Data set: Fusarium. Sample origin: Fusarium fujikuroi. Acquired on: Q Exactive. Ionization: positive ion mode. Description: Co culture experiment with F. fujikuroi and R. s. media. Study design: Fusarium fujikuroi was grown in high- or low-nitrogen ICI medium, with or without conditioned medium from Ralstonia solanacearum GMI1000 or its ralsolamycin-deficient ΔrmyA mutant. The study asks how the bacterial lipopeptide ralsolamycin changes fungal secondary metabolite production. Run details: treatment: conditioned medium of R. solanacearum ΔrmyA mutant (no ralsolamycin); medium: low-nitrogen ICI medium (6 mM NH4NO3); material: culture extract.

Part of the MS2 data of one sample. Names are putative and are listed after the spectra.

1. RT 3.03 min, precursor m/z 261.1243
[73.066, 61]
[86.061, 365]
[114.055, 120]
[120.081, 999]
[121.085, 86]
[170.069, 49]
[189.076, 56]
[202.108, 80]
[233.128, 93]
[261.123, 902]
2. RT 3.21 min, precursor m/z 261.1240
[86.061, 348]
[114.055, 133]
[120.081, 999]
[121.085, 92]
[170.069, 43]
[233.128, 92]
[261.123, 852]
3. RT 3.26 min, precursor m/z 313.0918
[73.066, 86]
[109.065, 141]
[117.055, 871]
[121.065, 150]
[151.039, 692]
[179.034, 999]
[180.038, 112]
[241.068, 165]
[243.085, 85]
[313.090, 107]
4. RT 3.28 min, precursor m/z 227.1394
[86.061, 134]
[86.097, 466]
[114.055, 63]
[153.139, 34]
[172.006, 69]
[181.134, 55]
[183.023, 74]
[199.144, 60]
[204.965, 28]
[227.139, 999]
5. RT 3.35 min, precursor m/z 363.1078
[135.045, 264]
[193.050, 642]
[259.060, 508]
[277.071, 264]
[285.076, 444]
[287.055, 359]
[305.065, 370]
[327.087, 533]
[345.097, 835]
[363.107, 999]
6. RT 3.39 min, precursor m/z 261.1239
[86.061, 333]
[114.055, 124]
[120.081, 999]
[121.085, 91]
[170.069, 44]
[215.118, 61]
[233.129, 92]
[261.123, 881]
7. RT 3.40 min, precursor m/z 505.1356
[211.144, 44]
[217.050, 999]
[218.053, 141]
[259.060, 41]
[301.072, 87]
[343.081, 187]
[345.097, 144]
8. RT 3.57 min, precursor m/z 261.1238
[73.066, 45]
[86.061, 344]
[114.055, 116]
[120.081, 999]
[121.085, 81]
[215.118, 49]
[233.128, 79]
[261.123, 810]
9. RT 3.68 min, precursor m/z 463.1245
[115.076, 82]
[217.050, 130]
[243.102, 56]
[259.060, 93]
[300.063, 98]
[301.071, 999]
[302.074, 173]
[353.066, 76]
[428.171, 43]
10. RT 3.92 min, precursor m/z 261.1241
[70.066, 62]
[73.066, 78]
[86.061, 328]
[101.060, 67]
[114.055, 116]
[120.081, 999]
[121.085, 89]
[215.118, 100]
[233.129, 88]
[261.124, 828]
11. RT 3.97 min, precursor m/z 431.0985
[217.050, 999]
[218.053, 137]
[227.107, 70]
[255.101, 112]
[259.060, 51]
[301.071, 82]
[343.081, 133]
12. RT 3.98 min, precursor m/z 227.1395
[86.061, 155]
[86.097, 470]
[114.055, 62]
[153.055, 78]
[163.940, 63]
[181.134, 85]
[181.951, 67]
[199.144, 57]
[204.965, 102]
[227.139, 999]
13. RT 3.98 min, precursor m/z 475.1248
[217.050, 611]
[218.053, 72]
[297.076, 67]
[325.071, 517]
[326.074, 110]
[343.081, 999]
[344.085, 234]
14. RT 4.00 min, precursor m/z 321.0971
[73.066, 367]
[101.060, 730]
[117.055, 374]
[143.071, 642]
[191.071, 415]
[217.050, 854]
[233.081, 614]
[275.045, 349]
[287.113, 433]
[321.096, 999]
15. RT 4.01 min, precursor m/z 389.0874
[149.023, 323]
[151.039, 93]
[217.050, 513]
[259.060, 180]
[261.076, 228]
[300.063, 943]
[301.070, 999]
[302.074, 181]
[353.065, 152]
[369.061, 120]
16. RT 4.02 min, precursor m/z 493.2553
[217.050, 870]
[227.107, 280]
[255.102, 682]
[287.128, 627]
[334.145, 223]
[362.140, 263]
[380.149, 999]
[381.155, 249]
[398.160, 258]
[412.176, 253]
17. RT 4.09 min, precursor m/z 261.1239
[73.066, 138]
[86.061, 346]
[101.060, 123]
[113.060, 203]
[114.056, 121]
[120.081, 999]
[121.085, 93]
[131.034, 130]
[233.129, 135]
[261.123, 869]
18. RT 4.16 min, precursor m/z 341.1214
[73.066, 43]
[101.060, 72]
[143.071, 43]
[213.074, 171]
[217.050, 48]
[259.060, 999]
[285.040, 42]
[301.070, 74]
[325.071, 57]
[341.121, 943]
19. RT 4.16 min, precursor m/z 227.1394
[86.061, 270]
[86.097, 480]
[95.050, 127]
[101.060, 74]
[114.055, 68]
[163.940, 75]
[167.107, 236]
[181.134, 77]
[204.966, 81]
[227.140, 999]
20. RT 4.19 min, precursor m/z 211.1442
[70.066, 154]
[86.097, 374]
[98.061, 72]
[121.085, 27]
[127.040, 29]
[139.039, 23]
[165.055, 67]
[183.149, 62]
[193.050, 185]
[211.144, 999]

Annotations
1 (261.1243): Ion formula C14H17N2O3+; adduct and structure open. Likely class: Carboxylic acids and derivatives.
Fragment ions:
m/z 73.066 C4H9O+
m/z 86.061 C4H8NO+
m/z 114.055 C5H8NO2+
m/z 120.081 C8H10N+
m/z 233.128 C13H17N2O2+
m/z 261.123 C14H17N2O3+ (precursor)
2 (261.1240): Formula C14H16N2O3, ion [M+H]+. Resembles cyclo(Phe-4-Hyp) (O=C1NC(Cc2ccccc2)C(=O)N2CC(O)CC12) but not peak for peak; possibly an isomer. The spectrum does not separate it from cyclo(-L-Phe-D-6-Hyp) (O=C1C(Cc2ccccc2)NC(=O)C2(O)CCCN12). Class: Carboxylic acids and derivatives.
Fragment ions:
m/z 114.055 C5H8NO2+
m/z 120.081 C8H10N+
m/z 233.128 C13H17N2O2+
m/z 261.123 C14H17N2O3+ (precursor)
3 (313.0918): Ion formula C14H17O8+; adduct and structure open.
Fragment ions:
m/z 73.066 C4H9O+
m/z 109.065 C7H9O+
m/z 117.055 C5H9O3+
m/z 121.065 C8H9O+
m/z 151.039 C8H7O3+
m/z 179.034 C9H7O4+
m/z 313.090 C14H17O8+ (precursor)
4 (227.1394): Ion formula C11H19N2O3+; adduct and structure open. Likely class: Carboxylic acids and derivatives. (p = 1.00).
Fragment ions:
m/z 86.061 C4H8NO+
m/z 86.097 C5H12N+
m/z 114.055 C5H8NO2+
m/z 153.139 C9H17N2+
m/z 181.134 C10H17N2O+
m/z 199.144 C10H19N2O2+
m/z 227.139 C11H19N2O3+ (precursor)
5 (363.1078): Ion formula C18H19O8+; adduct and structure open.
Fragment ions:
m/z 135.045 C8H7O2+
m/z 193.050 C10H9O4+
m/z 259.060 C14H11O5+
m/z 277.071 C14H13O6+
m/z 285.076 C16H13O5+
m/z 287.055 C15H11O6+
m/z 305.065 C15H13O7+
m/z 327.087 C18H15O6+
m/z 345.097 C18H17O7+
m/z 363.107 C18H19O8+ (precursor)
6 (261.1239): Ion formula C14H17N2O3+; adduct and structure open. Likely class: Carboxylic acids and derivatives. (p = 1.00).
Fragment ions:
m/z 86.061 C4H8NO+
m/z 114.055 C5H8NO2+
m/z 120.081 C8H10N+
m/z 215.118 C13H15N2O+
m/z 233.129 C13H17N2O2+
m/z 261.123 C14H17N2O3+ (precursor)
7 (505.1356): Not annotated.
8 (261.1238): Ion formula C14H17N2O3+; adduct and structure open. Likely class: Carboxylic acids and derivatives.
Fragment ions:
m/z 73.066 C4H9O+
m/z 86.061 C4H8NO+
m/z 114.055 C5H8NO2+
m/z 120.081 C8H10N+
m/z 215.118 C13H15N2O+
m/z 233.128 C13H17N2O2+
m/z 261.123 C14H17N2O3+ (precursor)
9 (463.1245): Ion formula C22H23O11+; adduct and structure open.
Fragment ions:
m/z 115.076 C6H11O2+
m/z 217.050 C12H9O4+
m/z 243.102 C15H15O3+
m/z 259.060 C14H11O5+
m/z 301.071 C16H13O6+
m/z 353.066 C19H13O7+
10 (261.1241): Likely formula C14H16N2O3 ([M+H]+, ion C14H17N2O3+). Likely class: Carboxylic acids and derivatives. (p = 0.97).
Possible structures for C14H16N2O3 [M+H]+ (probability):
0.21 cyclo(Phe-4-Hyp), O=C1C(Cc2ccccc2)N=C(O)C2CC(O)CN12
0.16 cyclo(-L-Phe-D-6-Hyp), O=C1C(Cc2ccccc2)N=C(O)C2(O)CCCN12
0.63 other
Fragment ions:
m/z 70.066 C4H8N+
m/z 73.066 C4H9O+
m/z 86.061 C4H8NO+
m/z 101.060 C5H9O2+
m/z 114.055 C5H8NO2+
m/z 120.081 C8H10N+
m/z 215.118 C13H15N2O+
m/z 233.129 C13H17N2O2+
m/z 261.124 C14H17N2O3+ (precursor)
11 (431.0985): Not annotated.
12 (227.1395): Likely formula C11H18N2O3 ([M+H]+, ion C11H19N2O3+). Likely class: Carboxylic acids and derivatives. (p = 0.98).
Possible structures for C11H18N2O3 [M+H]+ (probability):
0.10 CCC(C)C1NC(=O)C2C(O)CCN2C1=O
0.03 CCC(C)C1NC(=O)C2CCC(O)N2C1=O
0.87 other
Fragment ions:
m/z 86.061 C4H8NO+
m/z 86.097 C5H12N+
m/z 114.055 C5H8NO2+
m/z 153.055 C8H9O3+
m/z 181.134 C10H17N2O+
m/z 199.144 C10H19N2O2+
m/z 227.139 C11H19N2O3+ (precursor)
13 (475.1248): Not annotated.
14 (321.0971): Formula only (level 4): C16H16O7, [M+H]+.
Fragment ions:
m/z 73.066 C4H9O+
m/z 101.060 C5H9O2+
m/z 117.055 C5H9O3+
m/z 143.071 C7H11O3+
m/z 191.071 C11H11O3+
m/z 217.050 C12H9O4+
m/z 233.081 C13H13O4+
m/z 321.096 C16H17O7+ (precursor)
15 (389.0874): Unassigned.
16 (493.2553): No confident match or formula.
17 (261.1239): Likely formula C14H16N2O3 ([M+H]+, ion C14H17N2O3+). Likely class: Carboxylic acids and derivatives.
Possible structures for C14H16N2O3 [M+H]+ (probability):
0.21 cyclo(Phe-4-Hyp), O=C1C(Cc2ccccc2)N=C(O)C2CC(O)CN12
0.16 cyclo(-L-Phe-D-6-Hyp), O=C1C(Cc2ccccc2)N=C(O)C2(O)CCCN12
0.63 other
Fragment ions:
m/z 73.066 C4H9O+
m/z 86.061 C4H8NO+
m/z 101.060 C5H9O2+
m/z 113.060 C6H9O2+
m/z 114.056 C5H8NO2+
m/z 120.081 C8H10N+
m/z 233.129 C13H17N2O2+
m/z 261.123 C14H17N2O3+ (precursor)
18 (341.1214): No confident match or formula.
19 (227.1394): Ion formula C11H19N2O3+; adduct and structure open. Likely class: Carboxylic acids and derivatives.
Fragment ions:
m/z 86.061 C4H8NO+
m/z 86.097 C5H12N+
m/z 95.050 C6H7O+
m/z 101.060 C5H9O2+
m/z 114.055 C5H8NO2+
m/z 167.107 C10H15O2+
m/z 181.134 C10H17N2O+
m/z 227.140 C11H19N2O3+ (precursor)
20 (211.1442): Ion formula C11H19N2O2+; adduct and structure open. Likely class: Carboxylic acids and derivatives.
Possible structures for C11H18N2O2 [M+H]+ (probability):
0.25 Cyclo(proline-leucine), CC(C)CC1NC(=O)C2CCCN2C1=O
0.75 other
Fragment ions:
m/z 70.066 C4H8N+
m/z 86.097 C5H12N+
m/z 98.061 C5H8NO+
m/z 183.149 C10H19N2O+
m/z 211.144 C11H19N2O2+ (precursor)
